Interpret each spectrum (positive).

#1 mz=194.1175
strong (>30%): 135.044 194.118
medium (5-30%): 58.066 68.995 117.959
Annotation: C11H16NO2+; most likely C11H15NO2 as [M+H]+. No structure assigned. Estimated probability 0.93. Eluted at 14.3 min.
Fragment ions: 58.066: C3H8N+ (C8H8O2 lost) | 135.044: C8H7O2+ (C3H9N lost) | 194.118: C11H16NO2+ precursor
Candidates for C11H15NO2 [M+H]+, with the chance of each: 0.13 1,3-Benzodioxolylbutanamine, CCC(N)Cc1ccc2c(c1)OCO2 | 0.87 not listed

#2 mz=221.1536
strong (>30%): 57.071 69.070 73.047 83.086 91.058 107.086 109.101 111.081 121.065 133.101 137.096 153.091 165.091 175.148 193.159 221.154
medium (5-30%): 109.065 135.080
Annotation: Composition C14H21O2+; not identified further. Estimated probability 1.00. Eluted at 12.1 min.
Fragment ions: 57.071: C4H9+ (C10H12O2 lost) | 69.070: C5H9+ (C9H12O2 lost) | 83.086: C6H11+ (C8H10O2 lost) | 107.086: C8H11+ (C6H10O2 lost) | 109.065: C7H9O+ (C7H12O lost) | 109.101: C8H13+ (C6H8O2 lost) | 111.081: C7H11O+ (C7H10O lost) | 121.065: C8H9O+ (C6H12O lost) | 133.101: C10H13+ (C4H8O2 lost) | 135.080: C9H11O+ (C5H10O lost) | 137.096: C9H13O+ (C5H8O lost) | 153.091: C9H13O2+ (C5H8 lost) | 165.091: C10H13O2+ (C4H8 lost) | 175.148: C13H19+ (CH2O2 lost) | 193.159: C13H21O+ (CO lost) | 221.154: C14H21O2+ precursor

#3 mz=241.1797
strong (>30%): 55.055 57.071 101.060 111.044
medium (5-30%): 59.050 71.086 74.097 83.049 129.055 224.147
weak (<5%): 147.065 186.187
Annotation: Composition C14H25O3+; not identified further. Estimated probability 0.99. Eluted at 13.6 min.
Fragment ions: 55.055: C4H7+ (C10H18O3 lost) | 57.071: C4H9+ (C10H16O3 lost) | 59.050: C3H7O+ (C11H18O2 lost) | 71.086: C5H11+ (C9H14O3 lost) | 83.049: C5H7O+ (C9H18O2 lost) | 101.060: C5H9O2+ (C9H16O lost) | 111.044: C6H7O2+ (C8H18O lost) | 129.055: C6H9O3+ (C8H16 lost)

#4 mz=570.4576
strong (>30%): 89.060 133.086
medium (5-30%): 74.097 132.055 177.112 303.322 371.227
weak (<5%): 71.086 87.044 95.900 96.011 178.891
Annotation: Composition C29H64NO9+; not identified further. Likely class: Organooxygen compounds. Estimated probability 0.97. Eluted at 12.3 min.
Fragment ions: 71.086: C5H11+ | 87.044: C4H7O2+ | 89.060: C4H9O2+ | 133.086: C6H13O3+ | 177.112: C8H17O4+ | 371.227: C16H35O9+ (C13H29N lost)

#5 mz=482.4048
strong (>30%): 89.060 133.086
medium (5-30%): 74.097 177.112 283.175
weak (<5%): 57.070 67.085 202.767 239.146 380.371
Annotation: C25H56NO7+; most likely C25H52O7 as [M+NH4]+. No structure assigned. Likely class: Organooxygen compounds. Estimated probability 0.92. Eluted at 12.3 min.
Fragment ions: 57.070: C4H9+ | 283.175: C12H27O7+ (C13H29N lost)
Candidates for C25H52O7 [M+NH4]+, with the chance of each: 0.21 CCCCCCCCCCCCCOCCOCCOCCOCCOCCOCCO | 0.12 CCCCCCCCCCCC(C)OCCOCCOCCOCCOCCOCCO (in silico) | 0.03 CC(C)CCCCCCCCCCOCCOCCOCCOCCOCCOCCO | 0.64 not listed

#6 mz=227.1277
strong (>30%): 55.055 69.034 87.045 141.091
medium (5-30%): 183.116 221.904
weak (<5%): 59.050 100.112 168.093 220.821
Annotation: C12H19O4+; most likely C12H18O4 as [M+H]+. No structure assigned. Likely class: Carboxylic acids and derivatives. Estimated probability 0.99. Eluted at 11.2 min.
Fragment ions: 55.055: C4H7+ (C8H12O4 lost) | 69.034: C4H5O+ (C8H14O3 lost) | 87.045: C4H7O2+ (C8H12O2 lost) | 141.091: C8H13O2+ (C4H6O2 lost)
Candidates for C12H18O4 [M+H]+, with the chance of each: 0.49 1,3-Butyleneglycol dimethacrylate, C=C(C)C(=O)OCCC(C)OC(=O)C(=C)C | 0.21 Butane-1,4-diyl bis(2-methylprop-2-enoate), C=C(C)C(=O)OCCCCOC(=O)C(=C)C | 0.06 4-[(E)-but-2-enoyl]oxybutyl (E)-but-2-enoate, CC=CC(=O)OCCCCOC(=O)C=CC | 0.04 [3-[(E)-but-2-enoyl]oxy-2-methylpropyl] (E)-but-2-enoate, CC=CC(=O)OCC(C)COC(=O)C=CC | 0.20 not listed

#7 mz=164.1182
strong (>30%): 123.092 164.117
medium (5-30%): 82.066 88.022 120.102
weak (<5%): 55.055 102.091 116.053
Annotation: Composition C9H14N3+; not identified further. Estimated probability 1.00. Eluted at 16.6 min.
Fragment ions: 55.055: C4H7+ (C5H7N3 lost) | 82.066: C5H8N+ (C4H6N2 lost) | 123.092: C7H11N2+ (C2H3N lost) | 164.117: C9H14N3+ precursor

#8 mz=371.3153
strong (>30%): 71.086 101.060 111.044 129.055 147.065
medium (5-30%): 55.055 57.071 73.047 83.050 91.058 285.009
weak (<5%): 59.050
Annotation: Putatively Di(2-ethylhexyl) adipate (C22H42O4, [M+H]+): CCCCC(CC)COC(=O)CCCCC(=O)OCC(CC)CCCC. Belongs to Lipids and lipid-like molecules > Fatty Acyls. Eluted at 13.6 min.
Fragment ions: 55.055: C4H7+ | 57.071: C4H9+ (piece *CCCC) | 71.086: C5H11+ | 83.050: C5H7O+ | 101.060: C5H9O2+ | 111.044: C6H7O2+ | 129.055: C6H9O3+ | 147.065: C6H11O4+

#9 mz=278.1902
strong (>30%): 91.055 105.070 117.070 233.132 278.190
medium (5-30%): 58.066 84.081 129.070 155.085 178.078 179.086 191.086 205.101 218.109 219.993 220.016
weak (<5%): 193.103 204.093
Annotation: Composition C20H24N+; not identified further. Likely class: Dibenzocycloheptenes. Estimated probability 1.00. Eluted at 9.2 min.
Fragment ions: 58.066: C3H8N+ | 84.081: C5H10N+ (C15H14 lost) | 91.055: C7H7+ (C13H17N lost) | 105.070: C8H9+ (C12H15N lost) | 117.070: C9H9+ (C11H15N lost) | 129.070: C10H9+ (C10H15N lost) | 155.085: C12H11+ (C8H13N lost) | 179.086: C14H11+ (C6H13N lost) | 191.086: C15H11+ (C5H13N lost) | 205.101: C16H13+ (C4H11N lost) | 218.109: C17H14+• | 233.132: C18H17+ (C2H7N lost) | 278.190: C20H24N+ precursor

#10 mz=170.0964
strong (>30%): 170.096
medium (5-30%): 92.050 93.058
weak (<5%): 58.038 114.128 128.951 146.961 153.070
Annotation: Composition C12H12N+; not identified further. Likely class: Benzene and substituted derivatives. Estimated probability 1.00. Eluted at 11.3 min.
Fragment ions: 92.050: C6H6N+ (C6H6 lost) | 93.058: C6H7N+• | 153.070: C12H9+ (NH3 lost) | 170.096: C12H12N+ precursor

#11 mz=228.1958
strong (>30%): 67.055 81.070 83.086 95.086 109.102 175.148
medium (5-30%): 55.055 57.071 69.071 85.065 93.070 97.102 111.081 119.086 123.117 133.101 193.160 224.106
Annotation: Composition C13H26NO2+; not identified further. Estimated probability 1.00. Eluted at 9.3 min.
Fragment ions: 55.055: C4H7+ (C9H19NO2 lost) | 57.071: C4H9+ (C9H17NO2 lost) | 67.055: C5H7+ (C8H19NO2 lost) | 69.071: C5H9+ (C8H17NO2 lost) | 81.070: C6H9+ (C7H17NO2 lost) | 83.086: C6H11+ (C7H15NO2 lost) | 85.065: C5H9O+ (C8H17NO lost) | 93.070: C7H9+ (C6H17NO2 lost) | 95.086: C7H11+ (C6H15NO2 lost) | 97.102: C7H13+ (C6H13NO2 lost) | 109.102: C8H13+ (C5H13NO2 lost) | 111.081: C7H11O+ (C6H15NO lost) | 119.086: C9H11+ (C4H15NO2 lost) | 123.117: C9H15+ (C4H11NO2 lost) | 133.101: C10H13+ (C3H13NO2 lost) | 175.148: C13H19+ (2 H2O + NH3 lost) | 193.160: C13H21O+ (H2O + NH3 lost)

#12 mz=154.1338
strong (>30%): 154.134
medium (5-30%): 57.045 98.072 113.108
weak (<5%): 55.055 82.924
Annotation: Composition C8H16N3+; not identified further. Estimated probability 0.98. Eluted at 17.5 min.
Fragment ions: 55.055: C4H7+ (C4H9N3 lost) | 57.045: C2H5N2+ (C6H11N lost) | 98.072: C4H8N3+ (C4H8 lost) | 113.108: C6H13N2+ (C2H3N lost) | 154.134: C8H16N3+ precursor

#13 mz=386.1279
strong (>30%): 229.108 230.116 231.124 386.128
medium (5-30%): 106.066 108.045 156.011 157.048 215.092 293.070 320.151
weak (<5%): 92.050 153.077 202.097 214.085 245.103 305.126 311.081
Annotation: Level 3: related to the [M+H]+ ion of Sulfapyrazole, Cc1cc(NS(=O)(=O)c2ccc(N)cc2)n(-c2ccccc2)n1, with +C2H3NO (+57.0215 Da). That gives C18H19N5O3S ([M+H]+). The link is tentative. Eluted at 10.6 min.
Fragment ions: 92.050: C6H6N+ | 106.066: C7H8N+ | 108.045: C6H6NO+ | 156.011: C6H6NO2S+ | 202.097: C11H12N3O+ (C7H8N2O2S lost) | 215.092: C11H11N4O+ (C7H9NO2S lost) | 229.108: C12H13N4O+ (C6H7NO2S lost) | 230.116: C12H14N4O+• | 231.124: C12H15N4O+ (C6H5NO2S lost) | 293.070: C12H13N4O3S+ (C6H7N lost) | 386.128: C18H20N5O3S+ precursor

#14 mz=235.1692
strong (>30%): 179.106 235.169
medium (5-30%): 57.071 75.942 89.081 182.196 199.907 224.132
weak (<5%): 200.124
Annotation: C15H23O2+; most likely C15H22O2 as [M+H]+. No structure assigned. Estimated probability 0.97. Eluted at 16.3 min.
Fragment ions: 57.071: C4H9+ (C11H14O2 lost) | 179.106: C11H15O2+ (C4H8 lost) | 235.169: C15H23O2+ precursor
Candidates for C15H22O2 [M+H]+, with the chance of each: 0.31 3,5-Ditert-butyl-4-hydroxybenzaldehyde, CC(C)(C)c1cc(C=O)cc(C(C)(C)C)c1O | 0.11 3,5-Di-tert-butylsalicylaldehyde, CC(C)(C)c1cc(C=O)c(O)c(C(C)(C)C)c1 | 0.58 not listed

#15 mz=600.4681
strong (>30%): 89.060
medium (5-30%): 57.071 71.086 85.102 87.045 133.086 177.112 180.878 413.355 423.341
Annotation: Putatively Polidocanol (C30H62O10, [M+NH4]+): CCCCCCCCCCCCOCCOCCOCCOCCOCCOCCOCCOCCOCCO Chain, branch and double-bond positions are not determined. Compound class: Organic oxygen compounds / Organooxygen compounds. Eluted at 14.8 min.
Fragment ions: 57.071: C4H9+ | 71.086: C5H11+ | 85.102: C6H13+ | 89.060: C4H9O2+ | 133.086: C6H13O3+ | 177.112: C8H17O4+

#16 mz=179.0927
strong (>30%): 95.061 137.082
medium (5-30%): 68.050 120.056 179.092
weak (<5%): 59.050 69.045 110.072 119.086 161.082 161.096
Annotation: C8H11N4O+; most likely C8H10N4O as [M+H]+. No structure assigned. Estimated probability 0.91. Eluted at 16.7 min.
Fragment ions: 68.050: C4H6N+ (C4H5N3O lost) | 95.061: C5H7N2+ (C3H4N2O lost) | 120.056: C6H6N3+ (C2H5NO lost) | 137.082: C6H9N4+ (C2H2O lost) | 161.082: C8H9N4+ (H2O lost) | 179.092: C8H11N4O+ precursor

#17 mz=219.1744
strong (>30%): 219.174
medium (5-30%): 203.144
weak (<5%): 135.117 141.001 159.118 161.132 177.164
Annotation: Composition C15H23O+; not identified further. Estimated probability 0.98. Eluted at 11.9 min.
Fragment ions: 135.117: C10H15+ (C5H8O lost) | 161.132: C12H17+ (C3H6O lost) | 177.164: C13H21+ (C2H2O lost) | 203.144: C14H19O+ (CH4 lost) | 219.174: C15H23O+ precursor

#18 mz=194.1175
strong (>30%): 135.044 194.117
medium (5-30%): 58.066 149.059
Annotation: C11H16NO2+; most likely C11H15NO2 as [M+H]+. No structure assigned. Estimated probability 0.94. Eluted at 15.2 min.
Fragment ions: 58.066: C3H8N+ (C8H8O2 lost) | 135.044: C8H7O2+ (C3H9N lost) | 194.117: C11H16NO2+ precursor
Candidates for C11H15NO2 [M+H]+, with the chance of each: 0.07 1,3-Benzodioxolylbutanamine, CCC(N)Cc1ccc2c(c1)OCO2 | 0.03 CNC(C)Cc1cccc(C(=O)O)c1 (in silico) | 0.03 3-[[ethyl(methyl)amino]methyl]benzoic acid, CCN(C)Cc1cccc(C(=O)O)c1 | 0.87 not listed

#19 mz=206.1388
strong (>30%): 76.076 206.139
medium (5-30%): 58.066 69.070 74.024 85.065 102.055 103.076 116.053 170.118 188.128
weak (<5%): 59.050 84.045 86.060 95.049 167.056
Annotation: [M+H]+ of Dexpanthenol (C9H19NO4); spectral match. CC(C)(CO)C(O)C(=O)NCCCO. Compound class: Lipids and lipid-like molecules > Fatty Acyls. Eluted at 16.5 min.
Fragment ions: 58.066: C3H8N+ (C6H12O4 lost) | 59.050: C3H7O+ (C6H13NO3 lost) | 69.070: C5H9+ (C4H11NO4 lost) | 74.024: C2H4NO2+ (C7H16O2 lost) | 76.076: C3H10NO+ (C6H10O3 lost) | 84.045: C4H6NO+ (C5H14O3 lost) | 85.065: C5H9O+ (C4H11NO3 lost) | 86.060: C4H8NO+ (C5H12O3 lost) | 95.049: C6H7O+ (C3H13NO3 lost) | 102.055: C4H8NO2+ (piece *C(=O)NCCCO) | 103.076: C5H11O2+ (piece *C(O)C(C)(C)CO) | 170.118: C9H16NO2+ (2 H2O lost) | 188.128: C9H18NO3+ (H2O lost) | 206.139: C9H20NO4+ precursor

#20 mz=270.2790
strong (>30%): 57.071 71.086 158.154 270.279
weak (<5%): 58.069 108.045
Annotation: C17H36NO+; most likely C17H35NO as [M+H]+. No structure assigned. Estimated probability 0.97. Eluted at 12.6 min.
Fragment ions: 57.071: C4H9+ | 71.086: C5H11+ (C12H25NO lost) | 158.154: C9H20NO+ (C8H16 lost) | 270.279: C17H36NO+ precursor
Candidates for C17H35NO [M+H]+, with the chance of each: 0.28 N,N-bis(2-ethylhexyl)formamide, CCCCC(CC)CN(C=O)CC(CC)CCCC | 0.06 N,N-dioctylformamide, CCCCCCCCN(C=O)CCCCCCCC | 0.04 N-octylnonanamide, CCCCCCCCNC(=O)CCCCCCCC | 0.62 not listed

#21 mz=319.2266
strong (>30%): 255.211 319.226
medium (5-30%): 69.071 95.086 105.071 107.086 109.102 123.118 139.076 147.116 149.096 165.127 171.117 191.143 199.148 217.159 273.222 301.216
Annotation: C20H31O3+; most likely C20H30O3 as [M+H]+. No structure assigned. Likely class: Prenol lipids. Estimated probability 0.90. Eluted at 11.7 min.
Fragment ions: 69.071: C5H9+ | 95.086: C7H11+ | 105.071: C8H9+ | 107.086: C8H11+ | 109.102: C8H13+ | 139.076: C8H11O2+ (C12H20O lost) | 147.116: C11H15+ (C9H16O3 lost) | 149.096: C10H13O+ (C10H18O2 lost) | 165.127: C11H17O+ (C9H14O2 lost) | 171.117: C13H15+ (C7H16O3 lost) | 191.143: C13H19O+ (C7H12O2 lost) | 199.148: C15H19+ (C5H12O3 lost) | 217.159: C15H21O+ (C5H10O2 lost) | 255.211: C19H27+ (CH2O2 + H2O lost) | 273.222: C19H29O+ (CH2O2 lost) | 301.216: C20H29O2+ (H2O lost) | 319.226: C20H31O3+ precursor

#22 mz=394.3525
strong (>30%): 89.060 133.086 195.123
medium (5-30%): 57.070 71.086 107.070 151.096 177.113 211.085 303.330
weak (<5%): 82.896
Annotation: C21H48NO5+; most likely C21H44O5 as [M+NH4]+. No structure assigned. Likely class: Organooxygen compounds. Estimated probability 0.97. Eluted at 12.4 min.
Fragment ions: 57.070: C4H9+ | 71.086: C5H11+ | 107.070: C4H11O3+ | 151.096: C6H15O4+ | 195.123: C8H19O5+ (C13H29N lost)
Candidates for C21H44O5 [M+NH4]+, with the chance of each: 0.13 2-[2-[2-(2-tridecoxyethoxy)ethoxy]ethoxy]ethanol, CCCCCCCCCCCCCOCCOCCOCCOCCO | 0.06 2-[2-[2-(2-tridecan-7-yloxyethoxy)ethoxy]ethoxy]ethanol, CCCCCCC(CCCCCC)OCCOCCOCCOCCO | 0.04 CCCCCCCCCCCC(C)OCCOCCOCCOCCO (in silico) | 0.77 not listed

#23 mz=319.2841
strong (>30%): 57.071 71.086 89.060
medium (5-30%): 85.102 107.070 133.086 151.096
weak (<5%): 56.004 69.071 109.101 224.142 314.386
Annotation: Neutral formula C18H38O4 ([M+H]+); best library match Triethylene Glycol Monododecyl Ether, SMILES CCCCCCCCCCCCOCCOCCOCCO. Chain, branch and double-bond positions are not determined. Eluted at 12.2 min.
Fragment ions: 57.071: C4H9+ | 71.086: C5H11+ | 85.102: C6H13+ | 107.070: C4H11O3+ | 151.096: C6H15O4+ (C12H24 lost)

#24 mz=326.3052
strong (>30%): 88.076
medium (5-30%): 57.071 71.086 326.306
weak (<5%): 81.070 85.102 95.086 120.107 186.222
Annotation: Composition C20H40NO2+; not identified further. Estimated probability 1.00. Eluted at 13.0 min.
Fragment ions: 57.071: C4H9+ | 71.086: C5H11+ | 85.102: C6H13+ | 88.076: C4H10NO+ | 95.086: C7H11+ | 326.306: C20H40NO2+ precursor

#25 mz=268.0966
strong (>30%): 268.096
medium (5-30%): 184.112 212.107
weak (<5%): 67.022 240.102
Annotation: Composition C16H14NO3+; not identified further. Likely class: Coumarins and derivatives. Estimated probability 1.00. Eluted at 11.0 min.
Fragment ions: 184.112: C13H14N+ (C3O3 lost) | 212.107: C14H14NO+ (C2O2 lost) | 240.102: C15H14NO2+ (CO lost) | 268.096: C16H14NO3+ precursor
Candidates, with the chance of each: 0.30 Coumarin 343, O=C(O)c1cc2cc3c4c(c2oc1=O)CCCN4CCC3 as [M+H-H2O]+ | 0.04 Cc1cc(=O)oc2c1c(=O)n1c3c(cccc23)CCC1 as [M+H]+ | 0.66 not listed

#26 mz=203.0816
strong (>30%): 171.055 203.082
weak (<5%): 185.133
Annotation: Composition C11H11N2O2+; not identified further. Estimated probability 0.99. Eluted at 16.6 min.
Fragment ions: 171.055: C10H7N2O+ (CH4O lost) | 203.082: C11H11N2O2+ precursor

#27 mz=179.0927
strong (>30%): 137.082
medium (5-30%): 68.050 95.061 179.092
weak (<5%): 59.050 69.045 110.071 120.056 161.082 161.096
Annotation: Composition C8H11N4O+; not identified further. Estimated probability 1.00. Eluted at 16.0 min.
Fragment ions: 68.050: C4H6N+ (C4H5N3O lost) | 95.061: C5H7N2+ (C3H4N2O lost) | 120.056: C6H6N3+ (C2H5NO lost) | 137.082: C6H9N4+ (C2H2O lost) | 179.092: C8H11N4O+ precursor

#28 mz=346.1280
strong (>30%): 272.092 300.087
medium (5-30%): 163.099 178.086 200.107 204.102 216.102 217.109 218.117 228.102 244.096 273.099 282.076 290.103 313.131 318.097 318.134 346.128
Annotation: Ion formula probably C18H20NO6+. Estimated probability 0.69. Eluted at 10.8 min.
Fragment ions: 163.099: C10H13NO+• | 178.086: C10H12NO2+ (C8H8O4 lost) | 200.107: C13H14NO+ (C5H6O5 lost) | 204.102: C12H14NO2+ (C6H6O4 lost) | 216.102: C13H14NO2+ (C5H6O4 lost) | 217.109: C13H15NO2+• | 218.117: C13H16NO2+ (C5H4O4 lost) | 228.102: C14H14NO2+ (C4H6O4 lost) | 244.096: C14H14NO3+ (C4H6O3 lost) | 272.092: C15H14NO4+ (C3H6O2 lost) | 273.099: C15H15NO4+• | 282.076: C16H12NO4+ (C2H8O2 lost) | 290.103: C15H16NO5+ (C3H4O lost) | 300.087: C16H14NO5+ (C2H6O lost) | 318.134: C17H20NO5+ (CO lost) | 346.128: C18H20NO6+ precursor

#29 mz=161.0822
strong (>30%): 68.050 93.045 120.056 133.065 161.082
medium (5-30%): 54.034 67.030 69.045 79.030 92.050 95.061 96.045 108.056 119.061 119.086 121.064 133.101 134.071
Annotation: Composition C8H9N4+; not identified further. Estimated probability 1.00. Eluted at 16.4 min.
Fragment ions: 54.034: C3H4N+ (C5H5N3 lost) | 67.030: C3H3N2+ (C5H6N2 lost) | 68.050: C4H6N+ (C4H3N3 lost) | 69.045: C3H5N2+ (C5H4N2 lost) | 79.030: C4H3N2+ (C4H6N2 lost) | 92.050: C6H6N+ (C2H3N3 lost) | 93.045: C5H5N2+ (C3H4N2 lost) | 95.061: C5H7N2+ (C3H2N2 lost) | 108.056: C5H6N3+ (C3H3N lost) | 119.061: C7H7N2+ (CH2N2 lost) | 120.056: C6H6N3+ (C2H3N lost) | 121.064: C6H7N3+• | 161.082: C8H9N4+ precursor

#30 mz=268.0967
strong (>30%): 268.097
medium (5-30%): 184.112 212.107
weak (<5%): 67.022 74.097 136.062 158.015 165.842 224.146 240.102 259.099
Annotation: Composition C16H14NO3+; not identified further. Likely class: Coumarins and derivatives. Estimated probability 1.00. Eluted at 9.9 min.
Fragment ions: 184.112: C13H14N+ (C3O3 lost) | 212.107: C14H14NO+ (C2O2 lost) | 240.102: C15H14NO2+ (CO lost) | 268.097: C16H14NO3+ precursor

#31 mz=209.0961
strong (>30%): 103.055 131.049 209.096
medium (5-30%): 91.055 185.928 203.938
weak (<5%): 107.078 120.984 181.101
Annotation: Composition C15H13O+; not identified further. Estimated probability 1.00. Eluted at 11.4 min.
Fragment ions: 91.055: C7H7+ (C8H6O lost) | 103.055: C8H7+ (C7H6O lost) | 131.049: C9H7O+ (C6H6 lost) | 181.101: C14H13+ (CO lost) | 209.096: C15H13O+ precursor

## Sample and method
Instrument: Q Exactive HF
Preparation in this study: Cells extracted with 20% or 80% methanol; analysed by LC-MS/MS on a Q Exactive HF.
Run type: pooled QC
Title: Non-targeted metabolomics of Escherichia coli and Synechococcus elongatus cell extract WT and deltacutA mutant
